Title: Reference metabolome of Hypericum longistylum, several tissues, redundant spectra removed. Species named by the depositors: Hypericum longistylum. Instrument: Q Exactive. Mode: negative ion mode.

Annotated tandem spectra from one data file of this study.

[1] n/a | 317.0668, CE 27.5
317.0666 100 precursor
271.0247 38
149.0246 20 C8H5O3-
299.0199 19
109.0297 19 C6H5O2-
165.0194 13 C8H5O4-
97.0296 12 C5H5O2-
123.0455 12 C7H7O2-
247.0611 10 C13H11O5- loss of C3H2O2
125.0246 9 C6H5O3-
153.0198 8 C7H5O4-
243.0296 8 C13H7O5- loss of C3H6O2
205.0506 8 C11H9O4-
203.0717 7 C12H11O3-
259.0245 7 C13H7O6- loss of C3H6O
151.0403 7 C8H7O3-
139.0405 6 C7H7O3-
83.0139 6 C4H3O2-
273.0405 6 C14H9O6- loss of C2H4O
121.0297 5 C7H5O2-
289.0718 4 C15H13O6- loss of CO
68.9983 4 C3HO2-
193.0142 4 C9H5O5-
231.0658 4 C13H11O4- loss of C3H2O3
187.0403 4 C11H7O3-
215.0351 4 C12H7O4-
227.0352 4 C13H7O4- loss of C3H6O3
229.0506 4 C13H9O4- loss of C3H4O3
245.0818 4 C14H13O4- loss of C2O3
195.0300 4 C9H7O5-
272.0289 4
167.0356 3 C8H7O4-
166.0273 3
258.0172 3
137.0245 3 C7H5O3-
163.0043 3
ID: Ion formula C16H13O7-; adduct and structure open. Likely class: Flavonoids.

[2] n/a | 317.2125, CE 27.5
193.1235 100 C12H17O2-
71.0139 23 C3H3O2-
317.2125 12 precursor
194.1269 9
123.0819 7 C8H11O-
83.0503 6 C5H7O-
59.0138 4 C2H3O2-
151.1127 2
237.1134 2
57.0345 1
109.0297 1
135.0817 1
175.1130 1
163.0039 1
ID: Ion C20H29O3-, likely [M-H]- of C20H30O3; structure open.

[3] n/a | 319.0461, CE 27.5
183.0300 100 C8H7O5-
139.0403 62 C7H7O3-
153.0196 27 C7H5O4-
97.0296 24 C5H5O2-
95.0504 18
109.0297 14 C6H5O2-
165.0195 10 C8H5O4-
71.0502 7
184.0335 6
115.0401 4
140.0438 3
137.0247 1
154.0226 1
55.0189 1
ID: Ion C15H11O8-, likely [M-H]- of C15H12O8; structure open. Likely class: Depsides and depsidones.

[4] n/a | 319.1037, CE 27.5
113.0610 100 C6H9O2-
157.0508 87 C7H9O4-
59.0138 25 C2H3O2-
95.0504 19 C6H7O-
71.0139 19 C3H3O2-
243.1237 17
137.0609 14 C8H9O2-
89.0246 13 C3H5O3-
101.0246 11 C4H5O3-
113.0247 10 C5H5O3-
72.9933 7 C2HO3-
85.0296 7 C4H5O2-
191.0562 6 C7H11O6-
75.0088 6 C2H3O3-
181.0508 5 C9H9O4-
241.0503 4
119.0349 4
233.0453 4
319.1024 4 precursor
161.0457 4
211.0510 4
114.0643 3
271.0975 3
158.0538 3
73.0295 3
93.0347 2
145.0296 2
256.0743 2
139.0401 2
175.0408 2
199.0611 2
257.1389 2
83.0137 2
149.0610 2
109.0661 2
120.9967 2
ID: Ion C13H19O9-, likely [M-H]- of C13H20O9; structure open.

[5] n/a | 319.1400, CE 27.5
319.1400 100 precursor
243.1237 60 C12H19O5- loss of C2H4O3
72.9931 24 C2HO3-
75.0088 19 C2H3O3-
257.1395 9 C13H21O5- loss of CH2O3
244.1273 4
57.0344 1
71.0403 1
258.1415 1
59.0137 1
301.1281 1
ID: Level 4: C14H24O8 | [M-H]-.

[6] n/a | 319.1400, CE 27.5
319.1399 100 precursor
59.0138 43 C2H3O2-
71.0139 21 C3H3O2-
89.0246 20 C3H5O3-
243.1235 19 C12H19O5- loss of C2H4O3
101.0246 15 C4H5O3-
139.0767 12 C8H11O2-
72.9931 9 C2HO3-
113.0247 8 C5H5O3-
119.0351 8 C4H7O4-
75.0089 6 C2H3O3-
85.0297 5 C4H5O2-
95.0140 2 C5H3O2-
257.1393 2 C13H21O5- loss of CH2O3
125.0244 2
157.0872 2
244.1275 2
58.0059 1
83.0139 1
57.0345 1
143.0350 1
131.0352 1
179.0559 1
301.1287 1
55.0188 1
149.0453 1
57.9812 1
ID: Ion C14H23O8-, likely [M-H]- of C14H24O8; structure open.

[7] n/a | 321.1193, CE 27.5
159.0665 100 C7H11O4-
97.0660 47 C6H9O-
115.0766 11 C6H11O2-
183.0664 9 C9H11O4-
95.0503 7 C6H7O-
59.0137 6 C2H3O2-
160.0697 5
85.0296 5 C4H5O2-
113.0247 3
71.0138 3
201.0773 2
89.0245 2
98.0693 1
173.0820 1
70.9696 1
101.0244 1
139.0767 1
141.0561 1
191.0564 1
ID: Ion C13H21O9-, likely [M-H]- of C13H22O9; structure open.
Possible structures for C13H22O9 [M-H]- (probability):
  0.09 O=C(O)CCCCCC(=O)OCC1OC(O)C(O)C(O)C1O (in silico)
  0.03 O=C(O)CCCCCC(=O)OC1OC(CO)C(O)C(O)C1O (in silico)
  0.88 other

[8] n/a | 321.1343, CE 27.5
321.1344 100 precursor
121.0661 14 C8H9O-
111.0453 13 C6H7O2-
224.0691 11 C11H12O5-•
179.0716 9 C10H11O3-
277.1080 8 C15H17O5- loss of C2H4O
59.0138 7 C2H3O2-
97.0660 7 C6H9O-
109.0297 6 C6H5O2-
163.0404 5 C9H7O3-
85.0659 4 C5H9O-
165.0926 3 C10H13O2-
223.0616 2 C11H11O5- loss of C6H10O
275.1296 2 C16H19O4- loss of CH2O2
109.0658 2 C7H9O-
163.0765 2 C10H11O2-
205.0510 2 C11H9O4-
137.0610 2 C8H9O2-
303.1241 2 C17H19O5- loss of H2O
195.0662 2 C10H11O4-
79.0189 1 C5H3O-
165.0557 1 C9H9O3-
274.0842 1
191.0714 1 C11H11O3-
205.0870 1 C12H13O3-
249.1135 1 C14H17O4- loss of C3H4O2
87.0454 1 C4H7O2-
153.0198 1 C7H5O4-
181.0518 1 C9H9O4-
182.0221 1
233.1186 1 C14H17O3- loss of C3H4O3
257.1184 1 C16H17O3- loss of CH2O2 + H2O
259.1340 1 C16H19O3- loss of CH2O3
147.0819 1 C10H11O-
233.0825 1 C13H13O4- loss of C4H8O2
151.0762 1 C9H11O2-
ID: Ion formula C17H21O6-; adduct and structure open.

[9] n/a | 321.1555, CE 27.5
59.0138 100 C2H3O2-
89.0245 4 C3H5O3-
71.0139 2
119.0350 2
101.0244 1
113.0248 1
121.0662 1
60.0171 1
111.0454 1
224.0694 1
ID: Ion C14H25O8-, likely [M-H]- of C14H26O8; structure open.

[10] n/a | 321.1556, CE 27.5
321.1558 100 precursor
159.1029 58 C8H15O3-
59.0138 43 C2H3O2-
113.0974 23 C7H13O-
71.0139 19 C3H3O2-
89.0246 16 C3H5O3-
101.0246 13 C4H5O3-
113.0245 7 C5H5O3-
119.0352 6 C4H7O4-
141.0926 5 C8H13O2-
85.0297 4 C4H5O2-
155.1077 3 C9H15O2-
160.1064 2
72.9932 2
73.0295 2
95.0141 2
201.1131 2
83.0140 2
87.0090 1
143.1082 1
58.0059 1
57.0343 1
114.1005 1
179.0569 1
55.0187 1
99.0090 1
111.0456 1
127.1129 1
60.0169 1
111.0819 1
115.9208 1
ID: Ion formula C14H25O8-; adduct and structure open. Likely class: Fatty Acyls.

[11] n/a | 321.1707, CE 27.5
321.1705 100 precursor
111.0453 23 C6H7O2-
181.0508 16 C9H9O4-
195.0663 7 C10H11O4-
95.0504 6 C6H7O-
85.0660 5 C5H9O-
151.0764 4 C9H11O2-
109.0661 4 C7H9O-
121.0662 4 C8H9O-
87.0452 3 C4H7O2-
147.0815 3 C10H11O-
224.0686 3 C11H12O5-•
81.0345 2 C5H5O-
59.0139 2 C2H3O2-
133.0659 2 C9H9O-
223.0618 2 C11H11O5- loss of C7H14
123.0816 2 C8H11O-
109.0297 1 C6H5O2-
68.9981 1 C3HO2-
125.0245 1 C6H5O3-
136.0529 1
149.0975 1 C10H13O-
169.0506 1 C8H9O4-
111.0090 1 C5H3O3-
112.0488 1
113.0609 1
277.1082 1
80.0266 1
97.0660 1
139.0771 1
165.0919 1
167.0713 1
303.1599 1
95.0136 1
107.0505 1
119.0502 1
ID: Ion C18H25O5-, likely [M-H]- of C18H26O5; structure open.

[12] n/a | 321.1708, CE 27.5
321.1707 100 precursor
111.0454 26 C6H7O2-
181.0507 9 C9H9O4-
121.0661 9 C8H9O-
195.0665 7 C10H11O4-
147.0817 7 C10H11O-
224.0685 5 C11H12O5-•
151.0768 5 C9H11O2-
59.0138 5 C2H3O2-
109.0660 5 C7H9O-
85.0660 5 C5H9O-
277.1086 5 C15H17O5- loss of C3H8
95.0505 5 C6H7O-
223.0614 4 C11H11O5- loss of C7H14
81.0347 4 C5H5O-
133.0664 4 C9H9O-
109.0297 3 C6H5O2-
179.0713 3 C10H11O3-
87.0452 2 C4H7O2-
303.1238 2
165.0918 2 C10H13O2-
97.0660 2 C6H9O-
125.0246 2 C6H5O3-
68.9982 2 C3HO2-
169.0515 2 C8H9O4-
136.0531 1
108.0219 1
123.0819 1 C8H11O-
57.0343 1 C3H5O-
149.0975 1 C10H13O-
113.0609 1 C6H9O2-
112.0485 1
163.0402 1
259.1340 1
71.0138 1
83.0504 1
ID: Ion C18H25O5-, likely [M-H]- of C18H26O5; structure open.
